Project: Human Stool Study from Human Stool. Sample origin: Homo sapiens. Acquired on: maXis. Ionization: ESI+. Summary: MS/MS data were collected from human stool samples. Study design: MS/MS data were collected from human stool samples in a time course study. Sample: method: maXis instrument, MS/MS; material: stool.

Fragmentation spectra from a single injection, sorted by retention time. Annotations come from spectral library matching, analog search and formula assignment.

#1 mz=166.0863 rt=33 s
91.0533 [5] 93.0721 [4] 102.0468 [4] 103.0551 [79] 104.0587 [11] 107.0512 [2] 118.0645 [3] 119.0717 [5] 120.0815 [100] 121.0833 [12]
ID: Neutral formula C9H11NO2 ([M+H]+); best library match Phenylalanine, SMILES c1ccc(CC(N)C(=O)O)cc1. Regioisomers cannot be ruled out by MS2. (Organic acids and derivatives > Carboxylic acids and derivatives).
Peak formulas, by exact mass: m/z 91.0533 C7H7+ benzyl/tropylium | m/z 103.0551 C8H7+ (loss of CH5NO2) | m/z 118.0645 C8H8N+ (loss of CH4O2) | m/z 120.0815 C8H10N+ phenylalanine immonium

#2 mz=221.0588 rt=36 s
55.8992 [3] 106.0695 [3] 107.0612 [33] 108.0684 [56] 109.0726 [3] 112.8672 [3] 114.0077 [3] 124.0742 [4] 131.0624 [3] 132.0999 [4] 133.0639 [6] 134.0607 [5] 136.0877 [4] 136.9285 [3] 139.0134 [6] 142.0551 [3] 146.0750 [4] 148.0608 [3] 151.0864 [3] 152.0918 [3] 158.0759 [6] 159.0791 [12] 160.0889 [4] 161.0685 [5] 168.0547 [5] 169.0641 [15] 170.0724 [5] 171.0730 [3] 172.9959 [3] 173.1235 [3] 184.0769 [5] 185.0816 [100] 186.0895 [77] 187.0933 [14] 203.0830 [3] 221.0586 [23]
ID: Ion C10H10ClN4+, likely [M+H]+ of C10H9ClN4; structure open. (p = 0.92).
Candidates for C10H9ClN4 [M+H]+, with the chance of each: 4-N-(6-chloropyridazin-3-yl)benzene-1,4-diamine, Nc1ccc(Nc2ccc(Cl)nn2)cc1: 0.28 | 4-N-(5-chloropyrimidin-2-yl)benzene-1,4-diamine, Nc1ccc(Nc2ncc(Cl)cn2)cc1: 0.04 | Nc1ccc(Nc2nccc(Cl)n2)cc1 (in silico): 0.03 | none of these: 0.65
Peak formulas, by exact mass: m/z 107.0612 C6H7N2+ (loss of C4H3ClN2) | m/z 170.0724 C10H8N3+ (loss of H2ClN) | m/z 185.0816 C10H9N4+ (loss of HCl) | m/z 221.0586 C10H10ClN4+ precursor

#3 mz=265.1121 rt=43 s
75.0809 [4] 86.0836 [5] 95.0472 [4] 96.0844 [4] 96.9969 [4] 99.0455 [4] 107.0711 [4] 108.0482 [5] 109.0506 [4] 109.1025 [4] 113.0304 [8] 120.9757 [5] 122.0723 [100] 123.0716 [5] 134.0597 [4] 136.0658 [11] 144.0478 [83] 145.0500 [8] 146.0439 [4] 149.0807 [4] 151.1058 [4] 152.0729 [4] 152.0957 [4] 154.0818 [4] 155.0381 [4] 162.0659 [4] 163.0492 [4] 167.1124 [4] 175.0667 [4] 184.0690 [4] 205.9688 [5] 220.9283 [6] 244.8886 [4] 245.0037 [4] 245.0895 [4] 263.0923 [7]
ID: Ion formula C12H17N4OS+; adduct and structure open. Likely class: Diazines. (p = 0.98).
Peak formulas, by exact mass: m/z 75.0809 C4H11O+ (loss of C8H6N4S) | m/z 108.0482 C3H10NOS+ (loss of C9H7N3) | m/z 109.0506 C4H5N4+ (loss of C8H12OS) | m/z 134.0597 C8H8NO+ (loss of C4H9N3S) | m/z 144.0478 C6H10NOS+ (loss of C6H7N3) | m/z 155.0381 C5H7N4S+ (loss of C7H10O) | m/z 162.0659 C8H8N3O+ (loss of C4H9NS)

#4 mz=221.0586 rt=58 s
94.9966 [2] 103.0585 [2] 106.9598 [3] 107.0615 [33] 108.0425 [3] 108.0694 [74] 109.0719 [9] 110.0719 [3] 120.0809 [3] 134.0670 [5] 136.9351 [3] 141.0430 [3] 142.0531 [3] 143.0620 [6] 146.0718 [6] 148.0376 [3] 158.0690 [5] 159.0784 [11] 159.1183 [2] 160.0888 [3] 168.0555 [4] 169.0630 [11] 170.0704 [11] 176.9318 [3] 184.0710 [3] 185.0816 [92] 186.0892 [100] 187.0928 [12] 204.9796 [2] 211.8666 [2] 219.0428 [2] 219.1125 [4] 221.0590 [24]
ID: Ion formula C10H10ClN4+; adduct and structure open. (p = 1.00).
Peak formulas, by exact mass: m/z 107.0615 C6H7N2+ (loss of C4H3ClN2) | m/z 146.0718 C8H8N3+ (loss of C2H2ClN) | m/z 170.0704 C10H8N3+ (loss of H2ClN) | m/z 185.0816 C10H9N4+ (loss of HCl) | m/z 221.0590 C10H10ClN4+ precursor

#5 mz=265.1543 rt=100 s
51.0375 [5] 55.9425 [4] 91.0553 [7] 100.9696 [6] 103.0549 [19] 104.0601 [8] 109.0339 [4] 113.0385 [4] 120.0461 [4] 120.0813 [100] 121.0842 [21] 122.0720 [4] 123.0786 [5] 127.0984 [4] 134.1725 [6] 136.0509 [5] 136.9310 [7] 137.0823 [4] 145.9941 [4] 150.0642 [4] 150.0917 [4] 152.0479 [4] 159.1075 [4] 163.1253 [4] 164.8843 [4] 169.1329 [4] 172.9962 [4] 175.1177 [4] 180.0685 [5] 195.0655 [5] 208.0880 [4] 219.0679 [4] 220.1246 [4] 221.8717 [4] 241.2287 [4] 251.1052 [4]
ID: Ion C14H21N2O3+, likely [M+H]+ of C14H20N2O3; structure open. Likely class: Carboxylic acids and derivatives. (p = 0.92).
Candidates for C14H20N2O3 [M+H]+, with the chance of each: Phenylalanylvaline, CC(C)C(NC(=O)C(N)Cc1ccccc1)C(=O)O: 0.20 | none of these: 0.80
Peak formulas, by exact mass: m/z 91.0553 C7H7+ (loss of C7H14N2O3) | m/z 103.0549 C8H7+ (loss of C6H14N2O3) | m/z 120.0813 C8H10N+ (loss of C6H11NO3) | m/z 169.1329 C9H17N2O+ (loss of C5H4O2)

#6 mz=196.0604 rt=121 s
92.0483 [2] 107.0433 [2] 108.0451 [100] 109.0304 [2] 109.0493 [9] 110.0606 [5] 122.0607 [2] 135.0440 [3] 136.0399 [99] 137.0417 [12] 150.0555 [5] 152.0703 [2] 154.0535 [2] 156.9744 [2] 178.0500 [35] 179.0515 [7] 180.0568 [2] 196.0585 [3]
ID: Tentative: N-Acetyl Mesalazine (C9H9NO4, [M+H]+), CC(=O)Nc1ccc(O)c(C(=O)O)c1, or a close isomer. (Benzenoids / Benzene and substituted derivatives).
Peak formulas, by exact mass: m/z 108.0451 C6H6NO+ (loss of C3H4O3) | m/z 110.0606 C6H8NO+ (loss of C3H2O3) | m/z 136.0399 C7H6NO2+ (loss of C2H4O2) | m/z 150.0555 C8H8NO2+ (loss of CH2O2) | m/z 152.0703 C8H10NO2+ (loss of CO2) | m/z 178.0500 C9H8NO3+ (loss of H2O) | m/z 196.0585 C9H10NO4+ precursor

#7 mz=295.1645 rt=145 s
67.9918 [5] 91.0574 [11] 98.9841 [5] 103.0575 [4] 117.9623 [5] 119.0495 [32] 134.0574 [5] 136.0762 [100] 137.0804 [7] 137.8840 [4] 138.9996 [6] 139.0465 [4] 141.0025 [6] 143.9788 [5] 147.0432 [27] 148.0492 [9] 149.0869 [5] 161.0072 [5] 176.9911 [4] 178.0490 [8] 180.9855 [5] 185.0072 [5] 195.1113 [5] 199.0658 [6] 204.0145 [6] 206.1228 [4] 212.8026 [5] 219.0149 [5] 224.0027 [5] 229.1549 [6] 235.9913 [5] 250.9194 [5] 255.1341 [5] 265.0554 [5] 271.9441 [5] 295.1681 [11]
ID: Ion C15H23N2O4+, likely [M+H]+ of C15H22N2O4; structure open. Likely class: Carboxylic acids and derivatives. (p = 0.94).
Peak formulas, by exact mass: m/z 119.0495 C8H7O+ (loss of C7H16N2O3) | m/z 136.0762 C8H10NO+ (loss of C7H13NO3) | m/z 147.0432 C9H7O2+ (loss of C6H16N2O2) | m/z 178.0490 C9H8NO3+ (loss of C6H15NO) | m/z 195.1113 C10H15N2O2+ (loss of C5H8O2) | m/z 229.1549 C11H21N2O3+ (loss of C4H2O) | m/z 255.1341 C12H19N2O4+ (loss of C3H4) | m/z 295.1681 C15H23N2O4+ precursor

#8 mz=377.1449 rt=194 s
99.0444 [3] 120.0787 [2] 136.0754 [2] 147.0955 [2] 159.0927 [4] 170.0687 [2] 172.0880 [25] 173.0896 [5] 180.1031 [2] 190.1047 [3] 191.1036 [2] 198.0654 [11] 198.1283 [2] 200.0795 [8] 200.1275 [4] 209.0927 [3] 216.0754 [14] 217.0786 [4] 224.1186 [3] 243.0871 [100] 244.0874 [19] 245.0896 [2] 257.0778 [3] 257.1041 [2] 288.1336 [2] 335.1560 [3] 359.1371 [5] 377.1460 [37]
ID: C17H20N4O6, [M+H]+: Riboflavin or an isomer (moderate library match). Cc1cc2nc3c(=O)[nH]c(=O)nc-3n(CC(O)C(O)C(O)CO)c2cc1C. Compound class: Organoheterocyclic compounds > Pteridines and derivatives.
Peak formulas, by exact mass: m/z 99.0444 C5H7O2+ | m/z 198.0654 C11H8N3O+ (loss of C6H13NO5) | m/z 216.0754 C11H10N3O2+ (loss of C6H11NO4) | m/z 244.0874 C16H10N3+ (loss of CH11NO6) | m/z 377.1460 C17H21N4O6+ precursor

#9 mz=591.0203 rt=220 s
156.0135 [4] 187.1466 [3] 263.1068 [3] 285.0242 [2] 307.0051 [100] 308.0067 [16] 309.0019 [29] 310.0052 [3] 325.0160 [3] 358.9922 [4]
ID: Ion formula C20H18Cl2N8NaO4S2+; adduct and structure open. Likely class: Benzene and substituted derivatives. (p = 0.97)

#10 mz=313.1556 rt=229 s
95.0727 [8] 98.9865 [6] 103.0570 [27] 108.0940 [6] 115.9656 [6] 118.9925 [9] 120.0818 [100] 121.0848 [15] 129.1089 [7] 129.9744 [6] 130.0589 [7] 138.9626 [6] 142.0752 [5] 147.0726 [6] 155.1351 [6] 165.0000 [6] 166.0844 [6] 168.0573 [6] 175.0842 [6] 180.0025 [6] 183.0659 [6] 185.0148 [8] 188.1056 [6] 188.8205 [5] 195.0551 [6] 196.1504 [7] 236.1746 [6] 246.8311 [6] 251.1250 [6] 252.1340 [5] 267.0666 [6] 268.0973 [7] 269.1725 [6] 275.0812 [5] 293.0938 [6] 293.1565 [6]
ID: Ion C18H21N2O3+, likely [M+H]+ of C18H20N2O3; structure open. Likely class: Carboxylic acids and derivatives. (p = 0.96).
Candidates for C18H20N2O3 [M+H]+, with the chance of each: Phe-Phe, NC(Cc1ccccc1)C(=O)NC(Cc1ccccc1)C(=O)O: 0.36 | Cc1ccc(NC(=O)NC(Cc2ccccc2)C(=O)O)cc1C: 0.09 | none of these: 0.55
Peak formulas, by exact mass: m/z 120.0818 C8H10N+ (loss of C10H11NO3) | m/z 188.1056 C12H14NO+ (loss of C6H7NO2) | m/z 195.0551 C12H7N2O+ (loss of C6H14O2) | m/z 268.0973 C16H14NO3+ (loss of C2H7N)

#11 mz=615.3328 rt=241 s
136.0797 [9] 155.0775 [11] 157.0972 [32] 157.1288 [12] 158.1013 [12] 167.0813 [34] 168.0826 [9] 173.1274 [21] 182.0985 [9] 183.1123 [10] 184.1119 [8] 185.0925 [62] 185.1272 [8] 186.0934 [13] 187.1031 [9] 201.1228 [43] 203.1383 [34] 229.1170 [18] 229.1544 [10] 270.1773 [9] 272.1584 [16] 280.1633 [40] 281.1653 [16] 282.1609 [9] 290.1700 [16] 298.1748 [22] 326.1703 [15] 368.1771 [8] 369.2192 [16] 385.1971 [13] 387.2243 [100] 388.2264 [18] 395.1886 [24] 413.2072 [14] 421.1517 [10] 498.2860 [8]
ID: Ion C27H47N6O10+, likely [M+H]+ of C27H46N6O10; structure open. Likely class: Polypeptides. (p = 0.95).
Peak formulas, by exact mass: m/z 157.0972 C7H13N2O2+ | m/z 167.0813 C8H11N2O2+ | m/z 183.1123 C9H15N2O2+ | m/z 184.1119 C13H14N+ | m/z 185.0925 C8H13N2O3+ | m/z 201.1228 C9H17N2O3+ | m/z 203.1383 C9H19N2O3+ | m/z 229.1544 C11H21N2O3+ | m/z 270.1773 C8H24N5O5+ | m/z 282.1609 C17H20N3O+ | m/z 290.1700 C12H24N3O5+ | m/z 326.1703 C15H24N3O5+ | m/z 368.1771 C12H26N5O8+ | m/z 385.1971 C18H29N2O7+

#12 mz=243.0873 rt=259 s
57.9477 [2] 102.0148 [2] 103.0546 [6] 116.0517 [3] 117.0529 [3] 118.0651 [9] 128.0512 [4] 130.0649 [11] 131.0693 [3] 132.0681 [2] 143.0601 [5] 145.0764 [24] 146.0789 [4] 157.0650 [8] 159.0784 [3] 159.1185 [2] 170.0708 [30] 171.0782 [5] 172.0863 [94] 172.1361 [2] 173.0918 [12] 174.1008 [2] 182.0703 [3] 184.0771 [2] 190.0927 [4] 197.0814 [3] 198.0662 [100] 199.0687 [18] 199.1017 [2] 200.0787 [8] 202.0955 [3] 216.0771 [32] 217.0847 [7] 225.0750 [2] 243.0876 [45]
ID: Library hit: lumichrome; C12H10N4O2; [M+H]+; c1(C)cc2nc3c(=O)[nH]c(=O)[nH]c3nc2cc1C. Compound class: Organoheterocyclic compounds > Pteridines and derivatives.
Peak formulas, by exact mass: m/z 103.0546 C8H7+ (loss of C4H4N4O2) | m/z 118.0651 C8H8N+ (loss of C4H3N3O2) | m/z 130.0649 C9H8N+ (loss of C3H3N3O2) | m/z 145.0764 C9H9N2+ (loss of C3H2N2O2) | m/z 170.0708 C10H8N3+ (loss of C2H3NO2) | m/z 172.0863 C10H10N3+ (loss of C2HNO2) | m/z 182.0703 C11H8N3+ (loss of CH3NO2) | m/z 197.0814 C11H9N4+ (loss of CH2O2) | m/z 198.0662 C11H8N3O+ (loss of CH3NO) | m/z 216.0771 C11H10N3O2+ (loss of HCN) | m/z 243.0876 C12H11N4O2+ precursor

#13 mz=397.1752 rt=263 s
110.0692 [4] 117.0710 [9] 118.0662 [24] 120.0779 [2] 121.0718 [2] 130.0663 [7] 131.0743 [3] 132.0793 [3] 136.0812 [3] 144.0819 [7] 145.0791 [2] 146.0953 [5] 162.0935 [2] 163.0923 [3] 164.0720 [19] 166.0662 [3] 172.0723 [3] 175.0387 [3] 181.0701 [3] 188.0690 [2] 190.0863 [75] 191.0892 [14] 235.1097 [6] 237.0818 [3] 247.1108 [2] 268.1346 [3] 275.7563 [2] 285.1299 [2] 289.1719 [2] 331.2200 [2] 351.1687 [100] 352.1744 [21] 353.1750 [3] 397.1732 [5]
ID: Formula C22H24N2O5, ion [M+H]+. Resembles Benazeprilat (O=C(O)CN1C(=O)C(NC(CCc2ccccc2)C(=O)O)CCc2ccccc21) but not peak for peak; possibly an isomer. Belongs to Carboxylic acids and derivatives.
Peak formulas, by exact mass: m/z 117.0710 C9H9+ | m/z 118.0662 C8H8N+ | m/z 130.0663 C9H8N+ | m/z 144.0819 C10H10N+ | m/z 146.0953 C10H12N+ | m/z 190.0863 C11H12NO2+ | m/z 247.1108 C18H15O+ (loss of C4H10N2O4) | m/z 351.1687 C21H23N2O3+ (loss of CH2O2) | m/z 397.1732 C22H25N2O5+ precursor

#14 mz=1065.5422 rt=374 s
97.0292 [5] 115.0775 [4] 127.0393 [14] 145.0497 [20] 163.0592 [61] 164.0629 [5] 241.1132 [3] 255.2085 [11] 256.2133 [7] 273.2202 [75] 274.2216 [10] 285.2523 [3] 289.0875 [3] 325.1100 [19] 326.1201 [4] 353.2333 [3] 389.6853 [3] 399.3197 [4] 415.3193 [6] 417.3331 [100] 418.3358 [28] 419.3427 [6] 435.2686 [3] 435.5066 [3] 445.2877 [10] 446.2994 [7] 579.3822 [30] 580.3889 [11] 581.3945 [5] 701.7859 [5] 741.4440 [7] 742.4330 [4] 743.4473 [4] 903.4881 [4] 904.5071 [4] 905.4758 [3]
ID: Ion formula C51H85O23+; adduct and structure open. Likely class: Steroids and steroid derivatives. (p = 1.00).
Peak formulas, by exact mass: m/z 97.0292 C5H5O2+ | m/z 127.0393 C6H7O3+ | m/z 145.0497 C6H9O4+ | m/z 163.0592 C6H11O5+ | m/z 273.2202 C19H29O+ | m/z 415.3193 C27H43O3+ | m/z 417.3331 C27H45O3+ | m/z 445.2877 C34H37+ | m/z 741.4440 C39H65O13+

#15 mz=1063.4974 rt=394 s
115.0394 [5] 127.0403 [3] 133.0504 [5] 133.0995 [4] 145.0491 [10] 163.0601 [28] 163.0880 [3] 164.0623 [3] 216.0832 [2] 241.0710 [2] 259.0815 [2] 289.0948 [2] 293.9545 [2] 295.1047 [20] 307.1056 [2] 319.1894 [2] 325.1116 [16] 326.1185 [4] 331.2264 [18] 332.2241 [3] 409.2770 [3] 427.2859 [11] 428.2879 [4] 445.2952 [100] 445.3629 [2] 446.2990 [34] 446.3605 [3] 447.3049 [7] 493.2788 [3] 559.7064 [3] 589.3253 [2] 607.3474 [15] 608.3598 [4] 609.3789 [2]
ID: C50H78O24, [M+H]+: CC1CCC2(OC1)OC1CC3C4CCC5CC(OC6OC(CO)C(OC7OC(CO)C(O)C(OC8OCC(O)C(O)C8O)C7OC7OC(CO)C(O)C(O)C7O)C(O)C6O)C(O)CC5(C)C4=CC(=O)C3(C)C1C2C or an isomer (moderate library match). Class: Steroids and steroid derivatives.
Peak formulas, by exact mass: m/z 115.0394 C5H7O3+ | m/z 133.0504 C5H9O4+ | m/z 145.0491 C6H9O4+ | m/z 163.0601 C6H11O5+ | m/z 241.0710 C11H13O6+ | m/z 259.0815 C11H15O7+ | m/z 295.1047 C11H19O9+ | m/z 325.1116 C12H21O10+ | m/z 331.2264 C21H31O3+ | m/z 427.2859 C27H39O4+ | m/z 445.2952 C27H41O5+ | m/z 493.2788 C27H41O8+ | m/z 607.3474 C33H51O10+

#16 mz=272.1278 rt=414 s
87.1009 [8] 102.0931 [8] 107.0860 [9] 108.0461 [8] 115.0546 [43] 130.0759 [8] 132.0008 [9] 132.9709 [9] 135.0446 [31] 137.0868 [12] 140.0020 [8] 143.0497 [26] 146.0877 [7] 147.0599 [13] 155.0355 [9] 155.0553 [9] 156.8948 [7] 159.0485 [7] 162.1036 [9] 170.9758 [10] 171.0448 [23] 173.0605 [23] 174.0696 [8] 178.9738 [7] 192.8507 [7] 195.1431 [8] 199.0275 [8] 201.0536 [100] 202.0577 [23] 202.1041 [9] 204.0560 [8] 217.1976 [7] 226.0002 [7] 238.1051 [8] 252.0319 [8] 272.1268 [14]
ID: Ion formula C16H18NO3+; adduct and structure open. Likely class: Benzodioxoles. (p = 1.00).
Peak formulas, by exact mass: m/z 107.0860 C8H11+ (loss of C8H7NO3) | m/z 115.0546 C9H7+ (loss of C7H11NO3) | m/z 135.0446 C8H7O2+ (loss of C8H11NO) | m/z 143.0497 C10H7O+ (loss of C6H11NO2) | m/z 171.0448 C11H7O2+ (loss of C5H11NO) | m/z 173.0605 C11H9O2+ (loss of C5H9NO) | m/z 201.0536 C12H9O3+ (loss of C4H9N) | m/z 272.1268 C16H18NO3+ precursor

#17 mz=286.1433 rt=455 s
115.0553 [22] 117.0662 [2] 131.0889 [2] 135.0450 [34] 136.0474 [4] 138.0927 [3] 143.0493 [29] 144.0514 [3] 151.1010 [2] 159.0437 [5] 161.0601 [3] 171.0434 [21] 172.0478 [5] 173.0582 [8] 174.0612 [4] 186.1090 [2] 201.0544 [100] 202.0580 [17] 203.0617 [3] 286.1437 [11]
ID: [M+H]+ of C17H19NO3. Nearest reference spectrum Piperine, O=C(C=CC=Cc1ccc2c(c1)OCO2)N1CCCCC1; the fit is partial, so an isomer is as likely. Compound class: Alkaloids and derivatives.
Peak formulas, by exact mass: m/z 115.0553 C9H7+ (loss of C8H13NO3) | m/z 135.0450 C8H7O2+ (loss of C9H13NO) | m/z 143.0493 C10H7O+ (loss of C7H13NO2) | m/z 159.0437 C10H7O2+ (loss of C7H13NO) | m/z 171.0434 C11H7O2+ (loss of C6H13NO) | m/z 201.0544 C12H9O3+ (loss of C5H11N) | m/z 286.1437 C17H20NO3+ precursor

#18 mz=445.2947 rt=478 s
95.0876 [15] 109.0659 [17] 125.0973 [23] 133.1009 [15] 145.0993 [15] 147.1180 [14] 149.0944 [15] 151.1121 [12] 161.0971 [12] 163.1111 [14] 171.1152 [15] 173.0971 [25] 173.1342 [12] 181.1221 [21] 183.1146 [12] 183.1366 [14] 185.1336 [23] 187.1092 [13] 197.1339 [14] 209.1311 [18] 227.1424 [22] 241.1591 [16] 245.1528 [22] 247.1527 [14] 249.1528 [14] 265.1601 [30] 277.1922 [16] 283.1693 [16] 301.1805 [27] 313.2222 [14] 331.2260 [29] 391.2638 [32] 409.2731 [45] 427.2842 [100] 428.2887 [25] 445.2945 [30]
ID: Ion formula C27H41O5+; adduct and structure open. (p = 1.00).
Peak formulas, by exact mass: m/z 109.0659 C7H9O+ | m/z 125.0973 C8H13O+ | m/z 133.1009 C10H13+ | m/z 147.1180 C11H15+ | m/z 151.1121 C10H15O+ | m/z 161.0971 C11H13O+ | m/z 163.1111 C11H15O+ | m/z 173.0971 C12H13O+ | m/z 181.1221 C11H17O2+ | m/z 183.1366 C11H19O2+ | m/z 185.1336 C14H17+ | m/z 197.1339 C15H17+ | m/z 209.1311 C16H17+ | m/z 227.1424 C16H19O+ | m/z 241.1591 C17H21O+ | m/z 245.1528 C16H21O2+ | m/z 247.1527 C12H23O5+ (loss of C15H18) | m/z 283.1693 C19H23O2+ (loss of C8H18O3) | m/z 301.1805 C19H25O3+ (loss of C8H16O2) | m/z 331.2260 C21H31O3+ (loss of C6H10O2) | m/z 391.2638 C27H35O2+ (loss of 3 H2O) | m/z 409.2731 C27H37O3+ (loss of 2 H2O) | m/z 427.2842 C27H39O4+ (loss of H2O) | m/z 445.2945 C27H41O5+ precursor
